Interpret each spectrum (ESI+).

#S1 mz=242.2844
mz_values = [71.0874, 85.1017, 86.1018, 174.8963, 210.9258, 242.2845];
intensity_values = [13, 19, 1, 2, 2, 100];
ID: The ion is C16H36N+. Eluted at 410 s.
Fragment ions: 85.1017 C6H13+; 242.2845 C16H36N+ precursor

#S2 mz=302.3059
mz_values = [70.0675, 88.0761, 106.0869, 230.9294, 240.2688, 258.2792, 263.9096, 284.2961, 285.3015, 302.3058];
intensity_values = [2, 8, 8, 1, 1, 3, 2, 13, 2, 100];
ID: The ion is C18H40NO2+. Eluted at 368 s.
Fragment ions: 240.2688 C16H34N+; 258.2792 C16H36NO+; 284.2961 C18H38NO+; 302.3058 C18H40NO2+ precursor

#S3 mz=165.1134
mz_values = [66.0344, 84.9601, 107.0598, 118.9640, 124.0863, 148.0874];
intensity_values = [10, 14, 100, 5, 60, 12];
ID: The ion is C8H13N4+. Eluted at 734 s.
Fragment ions: 66.0344 C4H4N+; 107.0598 C6H7N2+; 124.0863 C6H10N3+; 148.0874 C8H10N3+

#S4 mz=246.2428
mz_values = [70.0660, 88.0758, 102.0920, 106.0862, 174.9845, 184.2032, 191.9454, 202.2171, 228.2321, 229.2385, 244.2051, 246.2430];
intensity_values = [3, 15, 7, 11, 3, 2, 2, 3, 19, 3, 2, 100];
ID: The ion is C14H32NO2+. Eluted at 289 s.
Fragment ions: 202.2171 C12H28NO+; 228.2321 C14H30NO+; 246.2430 C14H32NO2+ precursor

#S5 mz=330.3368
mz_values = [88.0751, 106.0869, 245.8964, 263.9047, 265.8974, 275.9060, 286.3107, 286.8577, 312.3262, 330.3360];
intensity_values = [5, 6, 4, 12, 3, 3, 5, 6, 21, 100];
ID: The ion is C20H44NO2+. Eluted at 406 s.
Candidates for C20H40O2 [M+NH4]+, with the chance of each: eicosanoate, CCCCCCCCCCCCCCCCCCCC(=O)O: 14%; not listed: 86%
Fragment ions: 88.0751 C4H10NO+; 106.0869 C4H12NO2+; 286.3107 C18H40NO+; 312.3262 C20H42NO+; 330.3360 C20H44NO2+ precursor

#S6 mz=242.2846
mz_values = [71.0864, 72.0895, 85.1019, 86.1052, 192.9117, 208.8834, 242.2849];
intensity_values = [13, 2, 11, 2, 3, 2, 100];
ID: The ion is C16H36N+. Eluted at 412 s.
Fragment ions: 71.0864 C5H11+; 85.1019 C6H13+; 242.2849 C16H36N+ precursor

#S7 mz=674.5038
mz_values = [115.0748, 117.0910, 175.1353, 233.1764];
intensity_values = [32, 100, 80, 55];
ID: The ion is C33H72NO12+. Eluted at 373 s.
Fragment ions: 115.0748 C6H11O2+; 117.0910 C6H13O2+; 175.1353 C12H17N+•; 233.1764 C12H25O4+

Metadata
Acquired on: maXis
Sample: method: C18 reversed-phase UHPLC, positive mode, maXis Impact; run type: blank
Title: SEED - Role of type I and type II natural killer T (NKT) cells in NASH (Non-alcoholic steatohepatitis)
